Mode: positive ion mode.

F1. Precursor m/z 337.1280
	337.1276(999) precursor
	319.1545(372)
	319.1152(602)
	305.1139(411)
	301.1072(323) C17H17O5+
	291.1227(540) C16H19O5+
	277.1071(554) C15H17O5+
	273.1485(468)
	273.1122(460) C16H17O4+
	259.1327(373) C16H19O3+
	259.0968(561) C15H15O4+
	245.1169(691) C15H17O3+
	233.1174(293) C14H17O3+
	231.1382(324) C15H19O2+
	231.1018(739) C14H15O3+
	219.1019(310) C13H15O3+
	217.1225(303) C14H17O2+
	217.0864(559) C13H13O3+
	213.0911(449) C14H13O2+
	203.1067(531) C13H15O2+
	201.0915(329) C13H13O2+
	199.1119(424) C14H15O+
	199.0756(296) C13H11O2+
	189.0914(554) C12H13O2+
	187.1118(328) C13H15O+
	185.0962(366) C13H13O+
	177.0915(300) C11H13O2+
	175.1119(314) C12H15O+
	173.0963(423) C12H13O+
	171.0806(390) C12H11O+
	163.0756(298) C10H11O2+
	161.0963(375) C11H13O+
	159.1169(308) C12H15+
	159.0807(315) C11H11O+
	157.1013(341) C12H13+
	147.0806(301) C10H11O+
Result: Composition C17H21O7+; not identified further. (p = 0.99). RT = 7.2 min

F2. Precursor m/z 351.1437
	351.1436(999) precursor
	333.1700(402)
	333.1322(632) C18H21O6+
	319.1291(443)
	315.1227(392) C18H19O5+
	305.1386(531) C17H21O5+
	291.1208(553)
	287.1280(584) C17H19O4+
	273.1122(415) C16H17O4+
	259.1330(437) C16H19O3+
	259.0966(340) C15H15O4+
	245.1172(722) C15H17O3+
	243.1382(303) C16H19O2+
	231.1017(471) C14H15O3+
	229.1227(427) C15H17O2+
	227.1067(617) C15H15O2+
	219.1019(342) C13H15O3+
	217.1226(456) C14H17O2+
	217.0862(403) C13H13O3+
	215.1069(316) C14H15O2+
	213.0913(363) C14H13O2+
	203.1065(508) C13H15O2+
	203.0708(340) C12H11O3+
	201.0917(410) C13H13O2+
	199.1119(591) C14H15O+
	189.0911(515) C12H13O2+
	187.1119(320) C13H15O+
	185.0963(324) C13H13O+
	177.0913(348) C11H13O2+
	175.1121(455) C12H15O+
	175.0757(305) C11H11O2+
	173.0962(385) C12H13O+
	171.1172(331) C13H15+
	157.1014(453) C12H13+
	145.1013(320) C11H13+
	105.0700(370) C8H9+
Result: Likely formula C18H22O7 ([M+H]+, ion C18H23O7+). (p = 0.83). RT = 7.3 min

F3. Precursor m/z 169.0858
	169.0858(628) precursor
	151.0753(239) C9H11O2+
	141.0909(239) C8H13O2+
	137.0597(55) C8H9O2+
	127.0753(999) C7H11O2+
	123.0804(154) C8H11O+
	109.0647(258) C7H9O+
	99.0440(146) C5H7O2+
	95.0855(34)
	95.0491(33)
	85.0647(81) C5H9O+
	81.0698(120) C6H9+
	71.0492(54) C4H7O+
Result: Composition C9H13O3+; not identified further. (p = 1.00). RT = 7.2 min

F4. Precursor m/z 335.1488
	335.1493(999) precursor
	317.1375(730) C18H21O5+
	303.1342(270)
	294.1334(222)
	289.1434(564) C17H21O4+
	275.1272(434) C16H19O4+
	275.0915(374) C15H15O5+
	271.1332(448) C17H19O3+
	271.0967(198) C16H15O4+
	261.1487(273) C16H21O3+
	261.1122(332) C15H17O4+
	257.1173(428) C16H17O3+
	257.0813(212) C15H13O4+
	243.1382(384) C16H19O2+
	243.1019(256) C15H15O3+
	243.0657(197)
	231.1379(202) C15H19O2+
	229.1222(513) C15H17O2+
	229.0861(258) C14H13O3+
	225.0915(205) C15H13O2+
	215.1065(523) C14H15O2+
	215.0702(242) C13H11O3+
	213.0912(217) C14H13O2+
	203.1070(234) C13H15O2+
	201.1277(225) C14H17O+
	201.0909(394) C13H13O2+
	191.0705(198) C11H11O3+
	189.0913(199) C12H13O2+
	187.1120(287) C13H15O+
	173.0962(285) C12H13O+
	171.1171(247) C13H15+
	159.1170(198) C12H15+
	159.0806(229) C11H11O+
	157.1013(289) C12H13+
	119.0857(216) C9H11+
	95.0855(197) C7H11+
Result: Composition C18H23O6+; not identified further. (p = 1.00). RT = 7.6 min

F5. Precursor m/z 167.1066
	167.1067(999) precursor
	149.0961(608) C10H13O+
	139.1118(32)
	139.0753(33)
	131.0856(266) C10H11+
	125.0961(111) C8H13O+
	125.0596(41) C7H9O2+
	123.0804(32)
	121.1012(269) C9H13+
	121.0647(61) C8H9O+
	109.0648(635) C7H9O+
	107.0855(828) C8H11+
	107.0491(44) C7H7O+
	105.0699(49) C8H9+
	97.0648(52) C6H9O+
	95.0855(31)
	95.0491(28)
	93.0699(150) C7H9+
	91.0542(102) C7H7+
	84.9596(28)
	81.0699(96) C6H9+
	79.0542(144) C6H7+
	55.0182(27)
Result: Composition C10H15O2+; not identified further. (p = 1.00). RT = 7.3 min

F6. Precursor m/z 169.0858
	169.0859(480) precursor
	151.0755(63) C9H11O2+
	141.0910(997) C8H13O2+
	137.0598(343) C8H9O2+
	127.0753(90) C7H11O2+
	123.0804(373) C8H11O+
	109.0648(999) C7H9O+
	99.0805(141) C6H11O+
	95.0855(309) C7H11+
	95.0492(135) C6H7O+
	93.0699(37)
	91.0542(314) C7H7+
	83.0491(44) C5H7O+
	81.0699(444) C6H9+
	79.0542(49) C6H7+
	67.0543(45) C5H7+
Result: Composition C9H13O3+; not identified further. (p = 1.00). RT = 7.8 min

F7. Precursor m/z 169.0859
	169.0859(238) precursor
	151.0753(67) C9H11O2+
	141.0910(74) C8H13O2+
	141.0699(33)
	137.0597(839) C8H9O2+
	127.0753(231) C7H11O2+
	123.0804(113) C8H11O+
	119.0491(36)
	111.0441(40) C6H7O2+
	109.0648(999) C7H9O+
	99.0441(37)
	95.0855(46) C7H11+
	95.0491(46) C6H7O+
	93.0698(42) C7H9+
	91.0542(33)
	81.0699(335) C6H9+
	79.0543(61) C6H7+
	67.0543(31)
Result: Composition C9H13O3+; not identified further. (p = 1.00). RT = 7.3 min

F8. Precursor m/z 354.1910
	354.1907(999) precursor
	337.1637(75) C18H25O6+
	337.1276(94)
	336.1433(135)
	322.1649(67) C17H24NO5+
	322.1278(144)
	319.1178(90)
	304.1178(159)
	294.1700(491) C16H24NO4+
	294.1333(87) C15H20NO5+
	291.1225(88) C16H19O5+
	280.1178(65) C14H18NO5+
	276.1232(106) C15H18NO4+
	262.1433(189) C15H20NO3+
	262.1070(84)
	248.1281(66) C14H18NO3+
	235.1330(70) C14H19O3+
	234.1488(161) C14H20NO2+
	234.1122(76) C13H16NO3+
	230.1176(92)
	216.1019(72)
	206.1175(74) C12H16NO2+
	205.1227(68) C13H17O2+
	203.1065(116) C13H15O2+
	202.1228(204) C13H16NO+
	201.0911(70)
	175.1118(163) C12H15O+
	166.0862(146) C9H12NO2+
	161.0960(86) C11H13O+
	157.1012(80) C12H13+
	155.1067(69) C9H15O2+
	140.0705(177) C7H10NO2+
	119.0854(74) C9H11+
	95.0855(282) C7H11+
	88.0393(500) C3H6NO2+
	80.0494(266) C5H6N+
Result: Likely formula C18H27NO6 ([M+H]+, ion C18H28NO6+). (p = 0.92). RT = 7.6 min.
Possible structures for C18H27NO6 [M+H]+ (probability): 14% COC(=O)CC1C(C(C)=CC=CC(C)C(=O)OC)CNC1C(=O)OC (in silico); 86% other

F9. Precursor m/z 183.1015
	183.1016(567) precursor
	168.0934(42)
	165.0910(560) C10H13O2+
	155.0857(85)
	151.0754(408) C9H11O2+
	151.0390(41)
	147.0804(145) C10H11O+
	142.1229(32)
	141.0911(53) C8H13O2+
	137.0961(999) C9H13O+
	137.0599(46) C8H9O2+
	133.0648(46) C9H9O+
	131.9742(56)
	125.0598(32)
	123.1168(41)
	123.0804(891) C8H11O+
	123.0442(63) C7H7O2+
	121.1012(33)
	121.0647(40) C8H9O+
	119.0856(379) C9H11+
	113.9637(86)
	109.1012(150) C8H13+
	109.0648(458) C7H9O+
	105.0699(226) C8H9+
	95.0855(262) C7H11+
	95.0491(81) C6H7O+
	93.0699(88) C7H9+
	91.0543(60) C7H7+
	85.0647(31)
	85.0283(30)
	81.0699(154) C6H9+
	79.0542(79) C6H7+
	67.0543(96) C5H7+
	55.0181(44) C3H3O+
Result: Composition C10H15O3+; not identified further. (p = 1.00). RT = 7.2 min

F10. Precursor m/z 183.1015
	183.1017(47) precursor
	151.0754(119)
	123.0804(548) C8H11O+
	109.0648(999) C7H9O+
	105.0699(51) C8H9+
	98.9842(34)
	95.0855(95) C7H11+
	95.0492(32) C6H7O+
	81.0699(36) C6H9+
	57.0338(31)
Result: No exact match. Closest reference: 2-Methyl-5-(prop-1-en-2-yl)cyclohex-3-enone, C=C(C)C1C=CC(C)C(=O)C1 ([M+H]+ 151.1117), shifted by +31.9898 (+O2). That gives C10H14O3 ([M+H]+). Reads as two more oxygens. The link is tentative. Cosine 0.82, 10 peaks. RT = 7.8 min

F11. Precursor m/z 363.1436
	363.1436(993) precursor
	345.2174(399)
	345.1704(461)
	345.1310(776)
	331.1317(637)
	327.1234(430) C19H19O5+
	317.1377(999) C18H21O5+
	317.1028(333) C17H17O6+
	303.1229(472) C17H19O5+
	285.1488(343) C18H21O3+
	285.1115(705) C17H17O4+
	271.1328(638) C17H19O3+
	271.0961(337) C16H15O4+
	257.1171(703) C16H17O3+
	257.0915(598)
	257.0807(229) C15H13O4+
	253.1225(333) C17H17O2+
	243.1018(561) C15H15O3+
	239.1069(388) C16H15O2+
	229.1224(600) C15H17O2+
	225.1278(354) C16H17O+
	225.0913(204) C15H13O2+
	215.1061(234) C14H15O2+
	213.1276(338) C15H17O+
	211.1120(503) C15H15O+
	201.0914(369) C13H13O2+
	199.0754(313) C13H11O2+
	197.1331(343) C15H17+
	197.0964(408) C14H13O+
	185.0963(352) C13H13O+
	173.0966(346) C12H13O+
	169.1012(354) C13H13+
	147.1170(360) C11H15+
	145.1013(389) C11H13+
	135.0806(321) C9H11O+
	105.0700(379) C8H9+
Result: Likely formula C19H22O7 ([M+H]+, ion C19H23O7+). (p = 0.91). RT = 7.3 min

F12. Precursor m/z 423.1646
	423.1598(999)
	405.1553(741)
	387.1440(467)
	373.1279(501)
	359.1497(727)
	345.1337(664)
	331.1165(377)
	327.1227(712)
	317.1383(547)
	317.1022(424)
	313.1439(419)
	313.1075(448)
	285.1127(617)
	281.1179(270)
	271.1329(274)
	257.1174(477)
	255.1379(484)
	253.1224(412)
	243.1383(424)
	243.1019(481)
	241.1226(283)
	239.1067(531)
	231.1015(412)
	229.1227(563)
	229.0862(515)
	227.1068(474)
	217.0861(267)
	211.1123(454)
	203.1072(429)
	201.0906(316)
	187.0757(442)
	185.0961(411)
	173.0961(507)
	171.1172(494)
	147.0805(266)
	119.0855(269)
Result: No confident match or formula. RT = 7.9 min

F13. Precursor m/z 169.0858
	169.0859(459) precursor
	151.0753(95) C9H11O2+
	141.0909(78) C8H13O2+
	137.0597(201) C8H9O2+
	137.0233(51)
	127.0753(99) C7H11O2+
	123.0804(55) C8H11O+
	109.0648(999) C7H9O+
	99.0804(115) C6H11O+
	95.0491(56) C6H7O+
	91.0542(604) C7H7+
	81.0699(329) C6H9+
	79.0542(49) C6H7+
Result: Composition C9H13O3+; not identified further. (p = 1.00). RT = 7.7 min

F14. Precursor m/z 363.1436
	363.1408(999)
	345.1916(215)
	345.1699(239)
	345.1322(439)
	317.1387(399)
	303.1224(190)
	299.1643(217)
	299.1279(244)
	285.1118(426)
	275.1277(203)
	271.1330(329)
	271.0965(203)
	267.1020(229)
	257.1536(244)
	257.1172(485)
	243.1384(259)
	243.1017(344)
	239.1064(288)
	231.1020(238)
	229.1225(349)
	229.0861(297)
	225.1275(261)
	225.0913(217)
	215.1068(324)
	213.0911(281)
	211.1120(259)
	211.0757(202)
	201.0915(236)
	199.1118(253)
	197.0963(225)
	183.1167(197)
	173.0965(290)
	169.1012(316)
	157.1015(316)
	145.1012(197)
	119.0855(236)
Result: No confident match or formula. RT = 7.8 min

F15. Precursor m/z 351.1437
	351.1435(999) precursor
	333.1700(311)
	333.1332(844) C18H21O6+
	319.1174(295) C17H19O6+
	315.1585(343)
	315.1226(284) C18H19O5+
	305.1382(625) C17H21O5+
	305.1024(298) C16H17O6+
	291.1219(429) C16H19O5+
	287.1270(562) C17H19O4+
	273.1119(671) C16H17O4+
	259.1332(350) C16H19O3+
	259.0963(440) C15H15O4+
	245.1173(815) C15H17O3+
	245.0808(327) C14H13O4+
	241.1222(308) C16H17O2+
	241.0860(285) C15H13O3+
	231.1021(635) C14H15O3+
	229.1224(283) C15H17O2+
	227.1067(516) C15H15O2+
	217.1226(352) C14H17O2+
	217.0861(379) C13H13O3+
	213.0914(427) C14H13O2+
	203.1068(438) C13H15O2+
	201.0912(321) C13H13O2+
	199.1120(374) C14H15O+
	187.1119(345) C13H15O+
	185.0962(301) C13H13O+
	175.0757(308) C11H11O2+
	173.0964(370) C12H13O+
	161.0964(330) C11H13O+
	159.0807(309) C11H11O+
	157.1009(509) C12H13+
	145.1014(321) C11H13+
	143.0855(391) C11H11+
	109.0648(289) C7H9O+
Result: Composition C18H23O7+; not identified further. (p = 0.99). RT = 7.5 min

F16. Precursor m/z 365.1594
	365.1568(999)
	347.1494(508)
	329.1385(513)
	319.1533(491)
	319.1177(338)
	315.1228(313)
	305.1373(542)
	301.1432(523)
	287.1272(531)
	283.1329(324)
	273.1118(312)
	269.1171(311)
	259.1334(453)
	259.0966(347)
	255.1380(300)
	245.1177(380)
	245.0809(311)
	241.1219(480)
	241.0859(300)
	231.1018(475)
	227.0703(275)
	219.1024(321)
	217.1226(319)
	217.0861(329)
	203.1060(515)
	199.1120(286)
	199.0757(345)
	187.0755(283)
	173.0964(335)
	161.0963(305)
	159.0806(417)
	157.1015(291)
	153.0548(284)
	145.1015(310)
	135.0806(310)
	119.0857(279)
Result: No annotation. RT = 7.9 min

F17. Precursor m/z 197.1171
	197.1173(898) precursor
	179.1066(999) C11H15O2+
	179.0701(91)
	169.1012(151)
	169.0646(61)
	165.0909(33)
	165.0547(306)
	161.0961(248) C11H13O+
	155.1066(65)
	155.0856(36)
	151.1118(257) C10H15O+
	151.0754(134) C9H11O2+
	141.0700(118)
	141.0545(76)
	137.0961(227) C9H13O+
	137.0598(324) C8H9O2+
	135.1168(388) C10H15+
	133.1012(294) C10H13+
	123.1168(62) C9H15+
	123.0804(198) C8H11O+
	123.0441(84) C7H7O2+
	121.0646(34) C8H9O+
	119.0854(112) C9H11+
	113.9637(61)
	113.0597(165) C6H9O2+
	109.1013(127) C8H13+
	109.0648(258) C7H9O+
	107.0856(353) C8H11+
	105.0699(102) C8H9+
	95.0854(122) C7H11+
	95.0491(161) C6H7O+
	93.0698(145) C7H9+
	91.0542(71) C7H7+
	83.0491(66) C5H7O+
	81.0699(137) C6H9+
	79.0543(32) C6H7+
Result: Tentative: Loliolide (C11H16O3, [M+H]+), CC1(C)CC(O)CC2(C)OC(=O)C=C12, or a close isomer. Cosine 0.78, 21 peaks. RT = 7.5 min

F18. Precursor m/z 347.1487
	347.1488(999) precursor
	329.1736(197)
	329.1387(323) C19H21O5+
	315.0988(135)
	311.1274(228) C19H19O4+
	301.1434(654) C18H21O4+
	301.1071(299) C17H17O5+
	297.1125(139) C18H17O4+
	287.1279(391) C17H19O4+
	283.1331(356) C18H19O3+
	269.1171(451) C17H17O3+
	259.1331(269) C16H19O3+
	255.1378(360) C17H19O2+
	255.1019(328) C16H15O3+
	245.1175(230) C15H17O3+
	243.1380(128) C16H19O2+
	241.1227(364) C16H17O2+
	241.0862(360) C15H13O3+
	237.1275(133) C17H17O+
	227.1068(359) C15H15O2+
	223.1120(237) C16H15O+
	215.1067(251) C14H15O2+
	213.1276(215) C15H17O+
	213.0914(212) C14H13O2+
	211.1117(127) C15H15O+
	209.0963(127) C15H13O+
	199.1116(229) C14H15O+
	195.1168(135) C15H15+
	187.0756(137) C12H11O2+
	185.1326(139) C14H17+
	185.0964(142) C13H13O+
	183.1168(213) C14H15+
	173.0963(208) C12H13O+
	159.0806(127) C11H11O+
	157.1014(275) C12H13+
	109.0649(213) C7H9O+
Result: Composition C19H23O6+; not identified further. (p = 1.00). RT = 7.7 min

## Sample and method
Listed for the study as a whole: Synechococcus, environmental samples
Acquired on: Q Exactive
Preparation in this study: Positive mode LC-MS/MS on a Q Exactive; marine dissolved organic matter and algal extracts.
Method: positive mode MS/MS, Q Exactive
Data set: DOM Interlab-LCMS 2021 - lab22
Repository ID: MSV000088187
